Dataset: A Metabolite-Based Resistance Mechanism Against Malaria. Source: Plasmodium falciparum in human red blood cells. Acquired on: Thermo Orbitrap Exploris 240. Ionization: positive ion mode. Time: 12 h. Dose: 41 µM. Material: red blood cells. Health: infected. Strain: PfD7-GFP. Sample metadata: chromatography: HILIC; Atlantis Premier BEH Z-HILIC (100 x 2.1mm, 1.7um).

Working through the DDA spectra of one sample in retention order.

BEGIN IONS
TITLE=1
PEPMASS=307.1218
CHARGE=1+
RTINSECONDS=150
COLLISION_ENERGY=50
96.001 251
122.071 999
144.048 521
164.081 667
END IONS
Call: Likely formula C14H19N4O2S ([M]+, ion C14H19N4O2S+). Likely class: Diazines. Estimated probability 0.98.
Ranked candidates for C14H19N4O2S [M]+: CC(=O)Nc1nc(C)ncc1C[n+]1csc(CCO)c1C (in silico) (20%) | CC(=O)OCCc1sc[n+](Cc2cnc(C)nc2N)c1C (9%) | CC(=O)Nc1ccc(C[n+]2csc(CCO)c2C)c(N)n1 (3%) | not listed (68%)

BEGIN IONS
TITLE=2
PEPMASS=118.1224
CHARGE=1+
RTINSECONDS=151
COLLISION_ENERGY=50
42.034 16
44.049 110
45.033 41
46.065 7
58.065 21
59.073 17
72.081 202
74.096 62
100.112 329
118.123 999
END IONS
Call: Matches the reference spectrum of N,N-Diethylethanolamine. Formula C6H15NO, ion [M+H]+, structure CCN(CC)CCO.

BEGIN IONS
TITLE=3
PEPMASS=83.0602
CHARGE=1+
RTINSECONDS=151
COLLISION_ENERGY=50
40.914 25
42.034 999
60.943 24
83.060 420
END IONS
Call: Composition C4H7N2+; not identified further. Estimated probability 1.00.

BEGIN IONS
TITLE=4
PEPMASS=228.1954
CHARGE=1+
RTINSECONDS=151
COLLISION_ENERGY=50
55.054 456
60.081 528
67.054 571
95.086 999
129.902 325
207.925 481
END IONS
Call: Composition C13H26NO2+; not identified further. Estimated probability 0.97.

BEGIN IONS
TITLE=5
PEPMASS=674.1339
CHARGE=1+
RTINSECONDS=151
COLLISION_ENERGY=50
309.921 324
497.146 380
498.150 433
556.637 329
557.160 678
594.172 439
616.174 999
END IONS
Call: Not annotated.

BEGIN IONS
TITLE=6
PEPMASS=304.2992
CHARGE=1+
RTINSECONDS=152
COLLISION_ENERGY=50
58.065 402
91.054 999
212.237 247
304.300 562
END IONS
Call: [M]+ of C21H38N: Benzododecinium, CCCCCCCCCCCC[N+](C)(C)Cc1ccccc1, or an isomer much like it. Likely class: Benzene and substituted derivatives. Estimated probability 0.97.
Ranked candidates for C21H38N [M]+: Benzododecinium, CCCCCCCCCCCC[N+](C)(C)Cc1ccccc1 (97%) | not listed (3%)

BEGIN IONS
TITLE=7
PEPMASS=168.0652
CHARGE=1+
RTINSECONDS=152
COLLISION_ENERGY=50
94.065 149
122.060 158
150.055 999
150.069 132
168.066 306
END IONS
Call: Likely formula C8H9NO3 ([M+H]+, ion C8H10NO3+). Likely class: Pyridines and derivatives. Estimated probability 0.99.
Ranked candidates for C8H9NO3 [M+H]+: Pyridoxal, Cc1ncc(CO)c(C=O)c1O (15%) | not listed (85%)

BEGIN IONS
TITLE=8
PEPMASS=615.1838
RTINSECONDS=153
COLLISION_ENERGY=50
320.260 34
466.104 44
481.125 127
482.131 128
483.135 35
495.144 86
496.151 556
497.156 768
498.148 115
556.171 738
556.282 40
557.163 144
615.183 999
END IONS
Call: No confident match or formula.

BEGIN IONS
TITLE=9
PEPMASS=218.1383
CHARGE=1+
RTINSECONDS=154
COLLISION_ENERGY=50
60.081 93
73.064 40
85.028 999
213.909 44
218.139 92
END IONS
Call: Composition C10H20NO4+; not identified further. Estimated probability 1.00.

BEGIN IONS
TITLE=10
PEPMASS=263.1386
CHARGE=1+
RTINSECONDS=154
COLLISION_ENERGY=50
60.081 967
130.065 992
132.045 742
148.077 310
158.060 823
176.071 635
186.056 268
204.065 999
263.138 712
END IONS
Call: Composition C14H19N2O3+; not identified further. Estimated probability 1.00.

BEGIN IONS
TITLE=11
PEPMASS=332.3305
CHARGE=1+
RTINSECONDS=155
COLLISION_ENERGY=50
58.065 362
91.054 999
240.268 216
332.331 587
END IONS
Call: [M]+ of C23H42N: Benzyl-dimethyl-tetradecylammonium, CCCCCCCCCCCCCC[N+](C)(C)Cc1ccccc1, or an isomer much like it. Estimated probability 0.97.
Ranked candidates for C23H42N [M]+: Benzyl-dimethyl-tetradecylammonium, CCCCCCCCCCCCCC[N+](C)(C)Cc1ccccc1 (97%) | not listed (3%)

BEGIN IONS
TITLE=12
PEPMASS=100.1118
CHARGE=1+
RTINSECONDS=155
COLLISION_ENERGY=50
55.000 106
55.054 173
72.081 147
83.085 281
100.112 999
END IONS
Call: Assigned ions: 83.085 C6H11+, 72.081 C4H10N+, 55.054 C4H7+. Likely formula C6H13N ([M+H]+, ion C6H14N+). Likely class: Organonitrogen compounds. Estimated probability 0.93.
Ranked candidates for C6H13N [M+H]+: Cyclohexylamine, NC1CCCCC1 (37%) | 1,2-dimethylcyclobutan-1-amine, CC1CCC1(C)N (5%) | 2-methylpent-3-en-1-amine, CC=CC(C)CN (4%) | not listed (54%)

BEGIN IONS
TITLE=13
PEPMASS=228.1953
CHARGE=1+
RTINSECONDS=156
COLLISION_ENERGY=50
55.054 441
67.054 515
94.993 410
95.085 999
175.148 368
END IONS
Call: Fragment formulas: 175.148 C13H19+, 95.085 C7H11+, 67.054 C5H7+, 55.054 C4H7+. Composition C13H26NO2+; not identified further. Estimated probability 1.00.

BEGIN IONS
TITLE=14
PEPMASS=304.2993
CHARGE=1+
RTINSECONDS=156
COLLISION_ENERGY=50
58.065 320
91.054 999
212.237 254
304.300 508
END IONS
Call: Assigned ions: 91.054 C7H7+, 58.065 C3H8N+. Composition C21H38N+; not identified further. Likely class: Benzene and substituted derivatives. Estimated probability 1.00.

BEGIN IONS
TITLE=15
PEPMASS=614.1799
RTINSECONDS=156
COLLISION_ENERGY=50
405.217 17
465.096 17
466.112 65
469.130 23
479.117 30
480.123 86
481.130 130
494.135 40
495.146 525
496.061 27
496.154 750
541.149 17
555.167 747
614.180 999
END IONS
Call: Unassigned.

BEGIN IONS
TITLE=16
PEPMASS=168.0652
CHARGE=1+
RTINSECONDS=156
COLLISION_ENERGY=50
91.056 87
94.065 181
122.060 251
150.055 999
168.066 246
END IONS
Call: Fragments: 150.055 C8H8NO2+, 122.060 C7H8NO+, 94.065 C6H8N+. Likely formula C8H9NO3 ([M+H]+, ion C8H10NO3+). Likely class: Pyridines and derivatives. Estimated probability 0.99.
Ranked candidates for C8H9NO3 [M+H]+: Pyridoxal, Cc1ncc(CO)c(C=O)c1O (15%) | not listed (85%)

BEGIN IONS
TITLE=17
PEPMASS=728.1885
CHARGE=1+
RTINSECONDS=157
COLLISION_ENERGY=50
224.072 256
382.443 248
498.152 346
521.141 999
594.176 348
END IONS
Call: No confident match or formula.

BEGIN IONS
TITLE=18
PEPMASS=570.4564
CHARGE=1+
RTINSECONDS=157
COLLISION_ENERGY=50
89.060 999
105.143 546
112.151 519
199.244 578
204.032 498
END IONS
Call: Unassigned.

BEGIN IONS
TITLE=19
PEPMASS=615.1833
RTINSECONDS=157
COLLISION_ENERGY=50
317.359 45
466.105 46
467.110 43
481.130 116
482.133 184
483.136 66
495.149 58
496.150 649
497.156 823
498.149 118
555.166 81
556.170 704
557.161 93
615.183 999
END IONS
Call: Unknown.

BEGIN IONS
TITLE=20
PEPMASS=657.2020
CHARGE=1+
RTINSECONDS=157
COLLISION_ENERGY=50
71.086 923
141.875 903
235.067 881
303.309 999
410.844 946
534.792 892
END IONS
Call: Unassigned.

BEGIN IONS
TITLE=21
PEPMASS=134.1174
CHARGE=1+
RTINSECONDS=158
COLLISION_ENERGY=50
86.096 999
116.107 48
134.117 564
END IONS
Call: Composition C6H16NO2+; not identified further. Likely class: Organonitrogen compounds. Estimated probability 1.00.

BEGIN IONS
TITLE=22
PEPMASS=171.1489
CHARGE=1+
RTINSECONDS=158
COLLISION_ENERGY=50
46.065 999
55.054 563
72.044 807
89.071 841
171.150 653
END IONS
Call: Likely formula C9H18N2O ([M+H]+, ion C9H19N2O+). Likely class: Organic carbonic acids and derivatives. Estimated probability 0.99.
Ranked candidates for C9H18N2O [M+H]+: 3-Cyclohexyl-1,1-dimethylurea, CN(C)C(=O)NC1CCCCC1 (19%) | not listed (81%)

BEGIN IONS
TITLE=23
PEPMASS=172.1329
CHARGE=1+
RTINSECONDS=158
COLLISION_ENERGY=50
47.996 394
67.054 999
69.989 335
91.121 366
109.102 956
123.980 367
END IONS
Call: Peaks explained: 109.102 C8H13+, 67.054 C5H7+. Composition C9H18NO2+; not identified further. Estimated probability 0.96.

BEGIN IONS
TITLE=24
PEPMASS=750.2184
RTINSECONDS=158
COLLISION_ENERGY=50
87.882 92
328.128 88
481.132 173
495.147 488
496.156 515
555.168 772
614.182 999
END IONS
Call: No confident match or formula.

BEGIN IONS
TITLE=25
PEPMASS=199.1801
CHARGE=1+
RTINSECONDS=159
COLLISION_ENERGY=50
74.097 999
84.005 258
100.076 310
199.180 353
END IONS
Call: Likely formula C11H22N2O ([M+H]+, ion C11H23N2O+). Estimated probability 0.91.
Ranked candidates for C11H22N2O [M+H]+: 3-cyclohexyl-1,1-diethylurea, CCN(CC)C(=O)NC1CCCCC1 (39%) | not listed (61%)

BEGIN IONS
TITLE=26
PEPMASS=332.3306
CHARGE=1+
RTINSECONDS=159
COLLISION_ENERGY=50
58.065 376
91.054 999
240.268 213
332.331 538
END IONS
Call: Fragments: 240.268 C16H34N+, 91.054 C7H7+, 58.065 C3H8N+. [M]+ of C23H42N: Benzyl-dimethyl-tetradecylammonium, CCCCCCCCCCCCCC[N+](C)(C)Cc1ccccc1, or an isomer much like it. Likely class: Benzene and substituted derivatives. Estimated probability 0.97.
Ranked candidates for C23H42N [M]+: Benzyl-dimethyl-tetradecylammonium, CCCCCCCCCCCCCC[N+](C)(C)Cc1ccccc1 (97%) | not listed (3%)

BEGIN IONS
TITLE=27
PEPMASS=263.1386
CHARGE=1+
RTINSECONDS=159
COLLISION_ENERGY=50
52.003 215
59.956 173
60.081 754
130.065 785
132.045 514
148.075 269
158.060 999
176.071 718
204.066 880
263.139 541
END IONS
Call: Fragments: 204.066 C11H10NO3+, 176.071 C10H10NO2+, 158.060 C10H8NO+, 132.045 C8H6NO+, 130.065 C9H8N+, 60.081 C3H10N+. Composition C14H19N2O3+; not identified further. Estimated probability 1.00.
Ranked candidates for C14H18N2O3 [M]+: C[N+](C)(C)C(Cc1c[nH]c2ccc(O)cc12)C(=O)[O-] (30%) | not listed (70%)

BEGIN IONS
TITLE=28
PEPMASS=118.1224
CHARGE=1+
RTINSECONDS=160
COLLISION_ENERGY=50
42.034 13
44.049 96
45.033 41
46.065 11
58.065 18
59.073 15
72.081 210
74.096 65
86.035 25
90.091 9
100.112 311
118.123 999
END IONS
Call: Neutral formula C6H15NO ([M+H]+); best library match N,N-Diethylethanolamine, SMILES OCCN(CC)CC.

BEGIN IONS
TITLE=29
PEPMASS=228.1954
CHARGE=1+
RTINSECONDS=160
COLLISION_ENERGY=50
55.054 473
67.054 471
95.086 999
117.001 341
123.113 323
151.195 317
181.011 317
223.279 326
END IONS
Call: Composition C13H26NO2+; not identified further. Estimated probability 0.96.

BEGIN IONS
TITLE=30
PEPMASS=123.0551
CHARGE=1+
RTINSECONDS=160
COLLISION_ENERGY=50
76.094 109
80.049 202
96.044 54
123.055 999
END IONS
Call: Peaks explained: 96.044 C5H6NO+, 80.049 C5H6N+. Likely formula C6H6N2O ([M+H]+, ion C6H7N2O+). Estimated probability 0.92.
Ranked candidates for C6H6N2O [M+H]+: Nicotinamide, NC(=O)c1cccnc1 (49%) | Isonicotinamide, NC(=O)c1ccncc1 (16%) | 2-(nitrosomethyl)pyridine, O=NCc1ccccn1 (4%) | not listed (31%)

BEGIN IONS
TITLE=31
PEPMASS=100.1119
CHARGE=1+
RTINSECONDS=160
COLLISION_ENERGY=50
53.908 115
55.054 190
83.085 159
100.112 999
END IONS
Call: Fragment formulas: 83.085 C6H11+, 55.054 C4H7+. Composition C6H14N+; not identified further. Estimated probability 1.00.

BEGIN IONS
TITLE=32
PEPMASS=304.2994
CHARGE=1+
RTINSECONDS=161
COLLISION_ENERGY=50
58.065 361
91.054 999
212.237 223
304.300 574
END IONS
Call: Fragments: 91.054 C7H7+, 58.065 C3H8N+. Composition C21H38N+; not identified further. Estimated probability 1.00.

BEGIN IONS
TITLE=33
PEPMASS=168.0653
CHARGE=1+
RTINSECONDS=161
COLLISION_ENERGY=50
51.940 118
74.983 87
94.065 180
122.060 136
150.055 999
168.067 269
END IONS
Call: Assigned ions: 150.055 C8H8NO2+, 94.065 C6H8N+. Likely formula C8H9NO3 ([M+H]+, ion C8H10NO3+). Estimated probability 0.76.
